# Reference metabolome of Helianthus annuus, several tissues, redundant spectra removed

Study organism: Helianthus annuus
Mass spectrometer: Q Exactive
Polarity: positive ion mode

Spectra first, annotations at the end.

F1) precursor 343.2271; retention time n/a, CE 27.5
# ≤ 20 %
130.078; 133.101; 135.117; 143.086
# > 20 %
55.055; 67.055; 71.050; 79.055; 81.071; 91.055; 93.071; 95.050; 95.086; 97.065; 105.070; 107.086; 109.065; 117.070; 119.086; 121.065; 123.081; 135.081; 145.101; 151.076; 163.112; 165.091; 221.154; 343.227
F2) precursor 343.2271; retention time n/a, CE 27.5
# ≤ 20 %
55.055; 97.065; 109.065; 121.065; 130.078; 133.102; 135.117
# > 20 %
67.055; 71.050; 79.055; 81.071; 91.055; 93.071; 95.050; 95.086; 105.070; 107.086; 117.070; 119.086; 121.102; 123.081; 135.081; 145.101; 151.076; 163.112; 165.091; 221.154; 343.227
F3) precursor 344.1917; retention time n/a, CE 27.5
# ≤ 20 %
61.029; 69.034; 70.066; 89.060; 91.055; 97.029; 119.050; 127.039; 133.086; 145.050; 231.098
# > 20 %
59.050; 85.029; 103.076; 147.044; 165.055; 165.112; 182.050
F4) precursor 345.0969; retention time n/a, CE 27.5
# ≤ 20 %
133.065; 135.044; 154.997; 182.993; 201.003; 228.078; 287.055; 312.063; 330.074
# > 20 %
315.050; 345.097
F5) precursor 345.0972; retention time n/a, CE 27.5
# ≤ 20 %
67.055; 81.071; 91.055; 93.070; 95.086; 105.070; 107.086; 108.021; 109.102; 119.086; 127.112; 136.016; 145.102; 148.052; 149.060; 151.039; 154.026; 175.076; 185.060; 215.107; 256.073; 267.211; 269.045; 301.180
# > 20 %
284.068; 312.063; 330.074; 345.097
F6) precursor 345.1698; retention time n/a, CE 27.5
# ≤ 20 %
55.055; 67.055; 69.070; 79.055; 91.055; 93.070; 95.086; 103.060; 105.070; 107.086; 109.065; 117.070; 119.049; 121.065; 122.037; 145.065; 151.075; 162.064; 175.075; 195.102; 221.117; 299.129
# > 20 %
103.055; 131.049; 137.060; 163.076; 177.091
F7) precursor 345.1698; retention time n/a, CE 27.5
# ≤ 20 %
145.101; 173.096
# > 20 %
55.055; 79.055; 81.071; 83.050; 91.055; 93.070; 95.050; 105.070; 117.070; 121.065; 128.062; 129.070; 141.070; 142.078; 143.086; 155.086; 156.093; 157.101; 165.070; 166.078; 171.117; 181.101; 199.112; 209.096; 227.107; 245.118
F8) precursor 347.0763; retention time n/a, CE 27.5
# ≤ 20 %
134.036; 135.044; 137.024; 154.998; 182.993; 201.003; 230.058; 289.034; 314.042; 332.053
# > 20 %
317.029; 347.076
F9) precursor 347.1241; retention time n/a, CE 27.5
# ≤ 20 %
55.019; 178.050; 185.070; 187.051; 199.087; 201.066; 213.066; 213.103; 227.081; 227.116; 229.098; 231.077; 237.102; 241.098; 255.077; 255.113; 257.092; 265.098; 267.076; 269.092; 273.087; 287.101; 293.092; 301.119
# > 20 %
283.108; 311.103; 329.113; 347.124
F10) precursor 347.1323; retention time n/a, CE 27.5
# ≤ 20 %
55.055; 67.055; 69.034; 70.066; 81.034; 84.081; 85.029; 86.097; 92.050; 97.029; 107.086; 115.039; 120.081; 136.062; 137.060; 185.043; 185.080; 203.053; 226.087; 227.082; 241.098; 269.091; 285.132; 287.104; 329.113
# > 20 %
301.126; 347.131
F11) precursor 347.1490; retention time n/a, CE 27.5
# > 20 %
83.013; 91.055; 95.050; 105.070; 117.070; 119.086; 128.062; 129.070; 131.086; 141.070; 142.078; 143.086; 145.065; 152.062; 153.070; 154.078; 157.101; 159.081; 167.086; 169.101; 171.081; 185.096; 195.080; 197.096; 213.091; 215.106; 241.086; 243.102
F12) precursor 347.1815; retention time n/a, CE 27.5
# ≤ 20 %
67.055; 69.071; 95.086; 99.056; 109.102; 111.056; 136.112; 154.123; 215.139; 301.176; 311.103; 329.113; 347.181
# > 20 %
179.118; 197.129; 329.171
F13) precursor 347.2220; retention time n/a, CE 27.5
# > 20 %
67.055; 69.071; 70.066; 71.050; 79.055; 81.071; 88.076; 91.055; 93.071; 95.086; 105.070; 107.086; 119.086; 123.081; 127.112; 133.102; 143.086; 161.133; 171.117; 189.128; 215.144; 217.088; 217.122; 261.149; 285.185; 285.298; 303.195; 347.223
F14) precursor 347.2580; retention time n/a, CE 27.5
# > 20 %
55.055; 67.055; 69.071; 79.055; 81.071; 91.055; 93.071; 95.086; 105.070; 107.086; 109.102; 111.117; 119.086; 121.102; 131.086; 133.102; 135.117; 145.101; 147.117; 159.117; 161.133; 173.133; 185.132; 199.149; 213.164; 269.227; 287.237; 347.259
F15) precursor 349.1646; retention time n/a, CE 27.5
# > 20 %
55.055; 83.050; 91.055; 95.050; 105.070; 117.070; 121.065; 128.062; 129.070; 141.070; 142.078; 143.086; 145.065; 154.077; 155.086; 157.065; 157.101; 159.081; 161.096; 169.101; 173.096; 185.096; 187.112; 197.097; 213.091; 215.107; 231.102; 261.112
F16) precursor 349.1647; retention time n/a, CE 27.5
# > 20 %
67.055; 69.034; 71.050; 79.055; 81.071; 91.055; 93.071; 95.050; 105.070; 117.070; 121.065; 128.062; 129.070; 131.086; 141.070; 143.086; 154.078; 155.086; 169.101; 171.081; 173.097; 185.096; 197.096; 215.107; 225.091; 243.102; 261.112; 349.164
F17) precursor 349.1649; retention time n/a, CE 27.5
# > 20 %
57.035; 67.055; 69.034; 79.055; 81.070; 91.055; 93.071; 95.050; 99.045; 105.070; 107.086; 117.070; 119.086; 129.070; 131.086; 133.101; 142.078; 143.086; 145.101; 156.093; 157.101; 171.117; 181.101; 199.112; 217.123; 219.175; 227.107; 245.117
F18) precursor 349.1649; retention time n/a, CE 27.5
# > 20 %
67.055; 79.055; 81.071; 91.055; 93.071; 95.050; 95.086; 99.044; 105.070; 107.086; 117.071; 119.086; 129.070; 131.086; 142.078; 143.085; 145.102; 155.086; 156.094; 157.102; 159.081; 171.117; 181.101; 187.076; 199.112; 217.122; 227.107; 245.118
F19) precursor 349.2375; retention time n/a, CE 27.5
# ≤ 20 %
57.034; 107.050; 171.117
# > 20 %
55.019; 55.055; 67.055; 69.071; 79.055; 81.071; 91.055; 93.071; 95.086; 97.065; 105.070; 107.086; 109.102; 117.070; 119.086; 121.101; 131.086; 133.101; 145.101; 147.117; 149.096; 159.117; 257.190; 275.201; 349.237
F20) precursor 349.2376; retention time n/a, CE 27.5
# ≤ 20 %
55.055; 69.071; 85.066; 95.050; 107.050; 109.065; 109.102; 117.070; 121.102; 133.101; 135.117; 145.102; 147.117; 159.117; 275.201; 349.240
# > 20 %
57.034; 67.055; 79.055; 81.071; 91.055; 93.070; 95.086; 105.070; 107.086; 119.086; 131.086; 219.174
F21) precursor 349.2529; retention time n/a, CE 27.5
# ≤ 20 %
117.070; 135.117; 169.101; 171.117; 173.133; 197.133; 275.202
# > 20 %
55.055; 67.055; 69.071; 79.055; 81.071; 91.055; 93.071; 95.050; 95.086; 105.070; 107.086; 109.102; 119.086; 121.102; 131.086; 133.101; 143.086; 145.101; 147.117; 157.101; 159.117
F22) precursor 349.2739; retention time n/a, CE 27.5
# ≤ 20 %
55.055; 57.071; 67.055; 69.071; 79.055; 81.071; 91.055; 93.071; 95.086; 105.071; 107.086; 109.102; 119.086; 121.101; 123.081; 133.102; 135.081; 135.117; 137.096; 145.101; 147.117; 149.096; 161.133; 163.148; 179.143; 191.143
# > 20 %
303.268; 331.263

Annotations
F1 (343.2271): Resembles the [M+H]+ spectrum of Tibolone (C#CC1(O)CCC2C3C(C)CC4=C(CCC(=O)C4)C3CCC21C, m/z 313.2162); the precursor differs by +CH2O. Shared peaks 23, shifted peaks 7. Likely C22H30O3, observed as [M+H]+. The link is tentative.
Peak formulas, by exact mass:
55.055 = C4H7+
67.055 = C5H7+
79.055 = C6H7+
81.071 = C6H9+
91.055 = C7H7+
93.071 = C7H9+
95.050 = C6H7O+
95.086 = C7H11+
97.065 = C6H9O+
105.070 = C8H9+
107.086 = C8H11+
109.065 = C7H9O+
117.070 = C9H9+
119.086 = C9H11+
121.065 = C8H9O+
123.081 = C8H11O+
130.078 = C10H10+•
133.101 = C10H13+
135.081 = C9H11O+
143.086 = C11H11+
145.101 = C11H13+ (C11H18O3 lost)
151.076 = C9H11O2+ (C13H20O lost)
163.112 = C11H15O+ (C11H16O2 lost)
165.091 = C10H13O2+ (C12H18O lost)
343.227 = C22H31O3+ (precursor)
F2 (343.2271): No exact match. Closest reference: Tibolone, C#CC1(O)CCC2C3C(C)CC4=C(CCC(=O)C4)C3CCC21C ([M+H]+ 313.2162), shifted by +30.0106 (+CH2O). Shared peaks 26, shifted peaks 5. So [M+H]+ of C22H30O3. The scaffold is a hypothesis.
Peak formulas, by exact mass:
55.055 = C4H7+
67.055 = C5H7+
79.055 = C6H7+
81.071 = C6H9+
91.055 = C7H7+
93.071 = C7H9+
95.050 = C6H7O+
95.086 = C7H11+
97.065 = C6H9O+
105.070 = C8H9+
107.086 = C8H11+
109.065 = C7H9O+
117.070 = C9H9+
119.086 = C9H11+
121.065 = C8H9O+
121.102 = C9H13+
123.081 = C8H11O+
130.078 = C10H10+•
133.102 = C10H13+
135.081 = C9H11O+
145.101 = C11H13+ (C11H18O3 lost)
151.076 = C9H11O2+ (C13H20O lost)
163.112 = C11H15O+ (C11H16O2 lost)
165.091 = C10H13O2+ (C12H18O lost)
343.227 = C22H31O3+ (precursor)
F3 (344.1917): Likely formula C13H26O9 ([M+NH4]+, ion C13H30NO9+).
Peak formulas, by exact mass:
59.050 = C3H7O+
61.029 = C2H5O2+
69.034 = C4H5O+
85.029 = C4H5O2+
89.060 = C4H9O2+
91.055 = C7H7+
97.029 = C5H5O2+
103.076 = C5H11O2+
119.050 = C8H7O+
127.039 = C6H7O3+
133.086 = C6H13O3+
145.050 = C6H9O4+ (C7H21NO5 lost)
147.044 = C9H7O2+ (C4H23NO7 lost)
165.055 = C9H9O3+ (C4H21NO6 lost)
165.112 = C7H17O4+ (C6H13NO5 lost)
Structure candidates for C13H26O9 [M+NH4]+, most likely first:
COCCOCCOCCOC1OC(CO)C(O)C(O)C1O (in silico): 0.21
none of these: 0.79
F4 (345.0969): Putatively Nevadensin (C18H16O7, [M+H]+): COc1ccc(-c2cc(=O)c3c(O)c(OC)c(O)c(OC)c3o2)cc1 Regioisomers cannot be ruled out by MS2.
Peak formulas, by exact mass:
133.065 = C9H9O+
135.044 = C8H7O2+
201.003 = C7H5O7+ (C11H12 lost)
312.063 = C17H12O6+•
315.050 = C16H11O7+ (C2H6 lost)
330.074 = C17H14O7+•
345.097 = C18H17O7+ (precursor)
F5 (345.0972): Formula C18H16O7, ion [M+H]+. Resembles Eupatorin (COc1ccc(-c2cc(=O)c3c(O)c(OC)c(OC)cc3o2)cc1O) but not peak for peak; possibly an isomer.
Peak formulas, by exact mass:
108.021 = C6H4O2+•
136.016 = C7H4O3+•
148.052 = C9H8O2+•
149.060 = C9H9O2+ (C9H8O5 lost)
151.039 = C8H7O3+ (C10H10O4 lost)
185.060 = C12H9O2+ (C6H8O5 lost)
269.045 = C15H9O5+ (C3H8O2 lost)
284.068 = C16H12O5+•
312.063 = C17H12O6+•
330.074 = C17H14O7+•
345.097 = C18H17O7+ (precursor)
F6 (345.1698): Composition C20H25O5+; not identified further.
Peak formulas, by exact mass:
55.055 = C4H7+
79.055 = C6H7+
91.055 = C7H7+
93.070 = C7H9+
103.055 = C8H7+
117.070 = C9H9+
119.049 = C8H7O+
131.049 = C9H7O+
137.060 = C8H9O2+
151.075 = C9H11O2+ (C11H14O3 lost)
163.076 = C10H11O2+ (C10H14O3 lost)
175.075 = C11H11O2+ (C9H14O3 lost)
177.091 = C11H13O2+ (C9H12O3 lost)
195.102 = C11H15O3+ (C9H10O2 lost)
221.117 = C13H17O3+ (C7H8O2 lost)
299.129 = C18H19O4+ (C2H6O lost)
F7 (345.1698): Level 3: related to the [M+H]+ ion of Cynaropicrin, C=C(CO)C(=O)OC1CC(=C)C2CC(O)C(=C)C2C2OC(=O)C(=C)C12, with +CH2 -O (-1.9793 Da). (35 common, 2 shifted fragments) Ion C20H25O5+, neutral C20H24O5. The link is tentative.
Peak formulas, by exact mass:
79.055 = C6H7+
81.071 = C6H9+
83.050 = C5H7O+
91.055 = C7H7+
93.070 = C7H9+
95.050 = C6H7O+
105.070 = C8H9+
117.070 = C9H9+
128.062 = C10H8+•
129.070 = C10H9+
141.070 = C11H9+
142.078 = C11H10+•
143.086 = C11H11+
145.101 = C11H13+
155.086 = C12H11+ (C8H14O5 lost)
156.093 = C12H12+•
157.101 = C12H13+ (C8H12O5 lost)
165.070 = C13H9+ (C7H16O5 lost)
166.078 = C13H10+•
171.117 = C13H15+ (C7H10O5 lost)
173.096 = C12H13O+ (C8H12O4 lost)
181.101 = C14H13+ (C6H12O5 lost)
199.112 = C14H15O+ (C6H10O4 lost)
209.096 = C15H13O+ (C5H12O4 lost)
227.107 = C15H15O2+ (C5H10O3 lost)
245.118 = C15H17O3+ (C5H8O2 lost)
F8 (347.0763): [M+H]+, C17H14O8, COc1c(O)c(OC)c2oc(-c3ccc(O)c(O)c3)cc(=O)c2c1O, 2-(3,4-dihydroxyphenyl)-5,7-dihydroxy-6,8-dimethoxychromen-4-one [level 2].
Peak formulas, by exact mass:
135.044 = C8H7O2+
137.024 = C7H5O3+
201.003 = C7H5O7+ (C10H10O lost)
289.034 = C14H9O7+ (C3H6O lost)
314.042 = C16H10O7+•
317.029 = C15H9O8+ (C2H6 lost)
347.076 = C17H15O8+ (precursor)
F9 (347.1241): Likely formula C17H18N2O6 ([M+H]+, ion C17H19N2O6+).
Peak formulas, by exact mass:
55.019 = C3H3O+
187.051 = C10H7N2O2+ (C7H12O4 lost)
199.087 = C12H11N2O+ (C5H8O5 lost)
201.066 = C11H9N2O2+ (C6H10O4 lost)
213.066 = C12H9N2O2+ (C5H10O4 lost)
213.103 = C13H13N2O+ (C4H6O5 lost)
227.081 = C13H11N2O2+ (C4H8O4 lost)
231.077 = C12H11N2O3+ (C5H8O3 lost)
241.098 = C14H13N2O2+ (C3H6O4 lost)
255.077 = C14H11N2O3+ (C3H8O3 lost)
255.113 = C15H15N2O2+ (C2H4O4 lost)
265.098 = C16H13N2O2+ (CH6O4 lost)
269.092 = C15H13N2O3+ (C2H6O3 lost)
273.087 = C14H13N2O4+ (C3H6O2 lost)
283.108 = C16H15N2O3+ (CH2O2 + H2O lost)
293.092 = C17H13N2O3+ (3 H2O lost)
301.119 = C16H17N2O4+ (CH2O2 lost)
311.103 = C17H15N2O4+ (2 H2O lost)
329.113 = C17H17N2O5+ (H2O lost)
347.124 = C17H19N2O6+ (precursor)
Structure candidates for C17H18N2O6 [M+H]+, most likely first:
O=Cc1cc(CCC(=O)O)c(Cc2[nH]c(C=O)cc2CCC(=O)O)[nH]1: 0.20
none of these: 0.80
F10 (347.1323): Likely formula C13H24O9 ([M+Na]+, ion C13H24NaO9+).
Peak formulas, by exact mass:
55.055 = C4H7+
67.055 = C5H7+
69.034 = C4H5O+
85.029 = C4H5O2+
97.029 = C5H5O2+
115.039 = C5H7O3+
137.060 = C8H9O2+
185.043 = C6H10NaO5+ (C7H14O4 lost)
185.080 = C7H14NaO4+ (C6H10O5 lost)
203.053 = C6H12NaO6+ (C7H12O3 lost)
285.132 = C12H22NaO6+ (CH2O3 lost)
301.126 = C12H22NaO7+ (CH2O2 lost)
347.131 = C13H24NaO9+ (precursor)
F11 (347.1490): Likely formula C19H22O6 ([M+H]+, ion C19H23O6+).
Peak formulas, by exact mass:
83.013 = C4H3O2+
91.055 = C7H7+
95.050 = C6H7O+
105.070 = C8H9+
117.070 = C9H9+
119.086 = C9H11+
128.062 = C10H8+•
129.070 = C10H9+
131.086 = C10H11+
141.070 = C11H9+
142.078 = C11H10+•
143.086 = C11H11+
145.065 = C10H9O+
152.062 = C12H8+•
153.070 = C12H9+ (C7H14O6 lost)
154.078 = C12H10+•
157.101 = C12H13+ (C7H10O6 lost)
159.081 = C11H11O+ (C8H12O5 lost)
167.086 = C13H11+ (C6H12O6 lost)
169.101 = C13H13+ (C6H10O6 lost)
171.081 = C12H11O+ (C7H12O5 lost)
185.096 = C13H13O+ (C6H10O5 lost)
195.080 = C14H11O+ (C5H12O5 lost)
197.096 = C14H13O+ (C5H10O5 lost)
213.091 = C14H13O2+ (C5H10O4 lost)
241.086 = C15H13O3+ (C4H10O3 lost)
243.102 = C15H15O3+ (C4H8O3 lost)
F12 (347.1815): Likely formula C15H26N2O7 ([M+H]+, ion C15H27N2O7+).
Peak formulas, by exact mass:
67.055 = C5H7+
69.071 = C5H9+
95.086 = C7H11+
99.056 = C4H7N2O+
109.102 = C8H13+
136.112 = C9H14N+
154.123 = C9H16NO+ (C6H11NO6 lost)
179.118 = C10H15N2O+ (C5H12O6 lost)
197.129 = C10H17N2O2+ (C5H10O5 lost)
215.139 = C10H19N2O3+ (C5H8O4 lost)
301.176 = C14H25N2O5+ (CH2O2 lost)
329.171 = C15H25N2O6+ (H2O lost)
347.181 = C15H27N2O7+ (precursor)
F13 (347.2220): Level 4: C21H30O4 | [M+H]+.
Peak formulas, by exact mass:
67.055 = C5H7+
69.071 = C5H9+
71.050 = C4H7O+
79.055 = C6H7+
81.071 = C6H9+
91.055 = C7H7+
93.071 = C7H9+
95.086 = C7H11+
105.070 = C8H9+
107.086 = C8H11+
119.086 = C9H11+
123.081 = C8H11O+
127.112 = C8H15O+
133.102 = C10H13+
143.086 = C11H11+
161.133 = C12H17+ (C9H14O4 lost)
171.117 = C13H15+ (C8H16O4 lost)
189.128 = C13H17O+ (C8H14O3 lost)
215.144 = C15H19O+ (C6H12O3 lost)
217.088 = C13H13O3+ (C8H18O lost)
217.122 = C14H17O2+ (C7H14O2 lost)
261.149 = C16H21O3+ (C5H10O lost)
285.185 = C19H25O2+ (C2H6O2 lost)
303.195 = C19H27O3+ (C2H4O lost)
347.223 = C21H31O4+ (precursor)
F14 (347.2580): Composition C22H35O3+; not identified further. Likely class: Prenol lipids.
Peak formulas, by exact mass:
55.055 = C4H7+
67.055 = C5H7+
69.071 = C5H9+
79.055 = C6H7+
81.071 = C6H9+
91.055 = C7H7+
93.071 = C7H9+
95.086 = C7H11+
105.070 = C8H9+
107.086 = C8H11+
109.102 = C8H13+
111.117 = C8H15+
119.086 = C9H11+
121.102 = C9H13+
131.086 = C10H11+
133.102 = C10H13+
135.117 = C10H15+
145.101 = C11H13+
147.117 = C11H15+
159.117 = C12H15+ (C10H20O3 lost)
161.133 = C12H17+ (C10H18O3 lost)
173.133 = C13H17+ (C9H18O3 lost)
185.132 = C14H17+ (C8H18O3 lost)
199.149 = C15H19+ (C7H16O3 lost)
213.164 = C16H21+ (C6H14O3 lost)
269.227 = C20H29+ (C2H6O3 lost)
347.259 = C22H35O3+ (precursor)
F15 (349.1646): Likely formula C19H24O6 ([M+H]+, ion C19H25O6+).
Peak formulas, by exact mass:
55.055 = C4H7+
83.050 = C5H7O+
91.055 = C7H7+
95.050 = C6H7O+
105.070 = C8H9+
117.070 = C9H9+
121.065 = C8H9O+
128.062 = C10H8+•
129.070 = C10H9+
141.070 = C11H9+
142.078 = C11H10+•
143.086 = C11H11+
145.065 = C10H9O+
154.077 = C12H10+•
155.086 = C12H11+ (C7H14O6 lost)
157.065 = C11H9O+ (C8H16O5 lost)
157.101 = C12H13+ (C7H12O6 lost)
159.081 = C11H11O+ (C8H14O5 lost)
161.096 = C11H13O+ (C8H12O5 lost)
169.101 = C13H13+ (C6H12O6 lost)
173.096 = C12H13O+ (C7H12O5 lost)
185.096 = C13H13O+ (C6H12O5 lost)
187.112 = C13H15O+ (C6H10O5 lost)
197.097 = C14H13O+ (C5H12O5 lost)
213.091 = C14H13O2+ (C5H12O4 lost)
215.107 = C14H15O2+ (C5H10O4 lost)
231.102 = C14H15O3+ (C5H10O3 lost)
261.112 = C15H17O4+ (C4H8O2 lost)
Structure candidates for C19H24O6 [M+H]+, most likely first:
C=C1C(=O)OC2C=C(C)C(O)CC3OC3CC(OC(=O)C(C)=CC)C12: 0.08
C=C1C(=O)OC2C1CC(O)C1C(OC(=O)C(C)=CC)CC3OC3(C)C21: 0.05
none of these: 0.87
F16 (349.1647): Likely formula C19H24O6 ([M+H]+, ion C19H25O6+).
Peak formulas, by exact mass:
67.055 = C5H7+
69.034 = C4H5O+
71.050 = C4H7O+
79.055 = C6H7+
81.071 = C6H9+
91.055 = C7H7+
93.071 = C7H9+
95.050 = C6H7O+
105.070 = C8H9+
117.070 = C9H9+
121.065 = C8H9O+
128.062 = C10H8+•
129.070 = C10H9+
131.086 = C10H11+
141.070 = C11H9+
143.086 = C11H11+
154.078 = C12H10+•
155.086 = C12H11+ (C7H14O6 lost)
169.101 = C13H13+ (C6H12O6 lost)
171.081 = C12H11O+ (C7H14O5 lost)
173.097 = C12H13O+ (C7H12O5 lost)
185.096 = C13H13O+ (C6H12O5 lost)
197.096 = C14H13O+ (C5H12O5 lost)
215.107 = C14H15O2+ (C5H10O4 lost)
243.102 = C15H15O3+ (C4H10O3 lost)
261.112 = C15H17O4+ (C4H8O2 lost)
349.164 = C19H25O6+ (precursor)
F17 (349.1649): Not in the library, but it fragments like Cynaropicrin (C=C(CO)C(=O)OC1CC(=C)C2CC(O)C(=C)C2C2OC(=O)C(=C)C12) offset by +2.0157 = +H2. (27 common, 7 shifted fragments) Likely C19H24O6, observed as [M+H]+. The scaffold is a hypothesis.
Peak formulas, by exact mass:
67.055 = C5H7+
79.055 = C6H7+
81.070 = C6H9+
91.055 = C7H7+
93.071 = C7H9+
95.050 = C6H7O+
105.070 = C8H9+
107.086 = C8H11+
117.070 = C9H9+
119.086 = C9H11+
129.070 = C10H9+
131.086 = C10H11+
133.101 = C10H13+
142.078 = C11H10+•
143.086 = C11H11+
145.101 = C11H13+
156.093 = C12H12+•
157.101 = C12H13+ (C7H12O6 lost)
171.117 = C13H15+ (C6H10O6 lost)
181.101 = C14H13+ (C5H12O6 lost)
199.112 = C14H15O+ (C5H10O5 lost)
217.123 = C14H17O2+ (C5H8O4 lost)
227.107 = C15H15O2+ (C4H10O4 lost)
245.117 = C15H17O3+ (C4H8O3 lost)
F18 (349.1649): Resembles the [M+H]+ spectrum of Cynaropicrin (C=C(CO)C(=O)OC1CC(=C)C2CC(O)C(=C)C2C2OC(=O)C(=C)C12, m/z 347.1489); the precursor differs by +H2. (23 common, 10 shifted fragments) So [M+H]+ of C19H24O6. Treat the relationship as a lead only.
Peak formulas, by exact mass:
67.055 = C5H7+
79.055 = C6H7+
81.071 = C6H9+
91.055 = C7H7+
93.071 = C7H9+
95.050 = C6H7O+
95.086 = C7H11+
105.070 = C8H9+
107.086 = C8H11+
117.071 = C9H9+
119.086 = C9H11+
129.070 = C10H9+
131.086 = C10H11+
142.078 = C11H10+•
143.085 = C11H11+
145.102 = C11H13+
155.086 = C12H11+ (C7H14O6 lost)
156.094 = C12H12+•
157.102 = C12H13+ (C7H12O6 lost)
159.081 = C11H11O+ (C8H14O5 lost)
171.117 = C13H15+ (C6H10O6 lost)
181.101 = C14H13+ (C5H12O6 lost)
199.112 = C14H15O+ (C5H10O5 lost)
217.122 = C14H17O2+ (C5H8O4 lost)
227.107 = C15H15O2+ (C4H10O4 lost)
245.118 = C15H17O3+ (C4H8O3 lost)
F19 (349.2375): Composition C21H33O4+; not identified further.
Peak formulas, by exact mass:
55.019 = C3H3O+
55.055 = C4H7+
57.034 = C3H5O+
67.055 = C5H7+
69.071 = C5H9+
79.055 = C6H7+
81.071 = C6H9+
91.055 = C7H7+
93.071 = C7H9+
95.086 = C7H11+
97.065 = C6H9O+
105.070 = C8H9+
107.050 = C7H7O+
107.086 = C8H11+
109.102 = C8H13+
117.070 = C9H9+
119.086 = C9H11+
121.101 = C9H13+
131.086 = C10H11+
133.101 = C10H13+
145.101 = C11H13+
147.117 = C11H15+
149.096 = C10H13O+
159.117 = C12H15+ (C9H18O4 lost)
171.117 = C13H15+ (C8H18O4 lost)
257.190 = C18H25O+ (C3H8O3 lost)
275.201 = C18H27O2+ (C3H6O2 lost)
349.237 = C21H33O4+ (precursor)
F20 (349.2376): Composition C21H33O4+; not identified further.
Peak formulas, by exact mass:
55.055 = C4H7+
57.034 = C3H5O+
67.055 = C5H7+
69.071 = C5H9+
79.055 = C6H7+
81.071 = C6H9+
85.066 = C5H9O+
91.055 = C7H7+
93.070 = C7H9+
95.050 = C6H7O+
95.086 = C7H11+
105.070 = C8H9+
107.050 = C7H7O+
107.086 = C8H11+
109.065 = C7H9O+
109.102 = C8H13+
117.070 = C9H9+
119.086 = C9H11+
121.102 = C9H13+
131.086 = C10H11+
133.101 = C10H13+
135.117 = C10H15+
145.102 = C11H13+
147.117 = C11H15+
159.117 = C12H15+ (C9H18O4 lost)
219.174 = C15H23O+ (C6H10O3 lost)
275.201 = C18H27O2+ (C3H6O2 lost)
349.240 = C21H33O4+ (precursor)
F21 (349.2529): Composition C25H33O+; not identified further.
Peak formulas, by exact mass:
55.055 = C4H7+
67.055 = C5H7+
69.071 = C5H9+
79.055 = C6H7+
81.071 = C6H9+
91.055 = C7H7+
93.071 = C7H9+
95.050 = C6H7O+
95.086 = C7H11+
105.070 = C8H9+
107.086 = C8H11+
109.102 = C8H13+
117.070 = C9H9+
119.086 = C9H11+
121.102 = C9H13+
131.086 = C10H11+
133.101 = C10H13+
135.117 = C10H15+
143.086 = C11H11+
145.101 = C11H13+
147.117 = C11H15+
157.101 = C12H13+ (C13H20O lost)
159.117 = C12H15+ (C13H18O lost)
169.101 = C13H13+ (C12H20O lost)
171.117 = C13H15+ (C12H18O lost)
173.133 = C13H17+ (C12H16O lost)
197.133 = C15H17+ (C10H16O lost)
Structure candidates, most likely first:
CC(C=O)=CC=CC=C(C)C=CC=C(C)C=CC1C(C)=CC(O)CC1(C)C as [M+H-H2O]+: 0.09
CC(C=O)=CC=CC=C(C)C=CC=C(C)C=CC1C(C)=CC=CC1(C)C as [M+H]+ (in silico): 0.04
CC(C)=CC=CC(C)=CC=CC(C)=CC=CC=C(C)C=CC=C(C)C=O as [M+H]+ (in silico): 0.03
none of these: 0.84
F22 (349.2739): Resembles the [M+H-H2O]+ spectrum of FA 18:3 (m/z 261.2213); the precursor differs by +C4H8O2. 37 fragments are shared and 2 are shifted. That gives C22H37O3+. The scaffold is a hypothesis.
Peak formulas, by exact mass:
55.055 = C4H7+
57.071 = C4H9+
67.055 = C5H7+
69.071 = C5H9+
79.055 = C6H7+
81.071 = C6H9+
91.055 = C7H7+
93.071 = C7H9+
95.086 = C7H11+
105.071 = C8H9+
107.086 = C8H11+
109.102 = C8H13+
119.086 = C9H11+
121.101 = C9H13+
123.081 = C8H11O+
133.102 = C10H13+
135.081 = C9H11O+
135.117 = C10H15+
137.096 = C9H13O+
145.101 = C11H13+
147.117 = C11H15+
149.096 = C10H13O+
161.133 = C12H17+ (C10H20O3 lost)
163.148 = C12H19+ (C10H18O3 lost)
179.143 = C12H19O+ (C10H18O2 lost)
331.263 = C22H35O2+ (H2O lost)
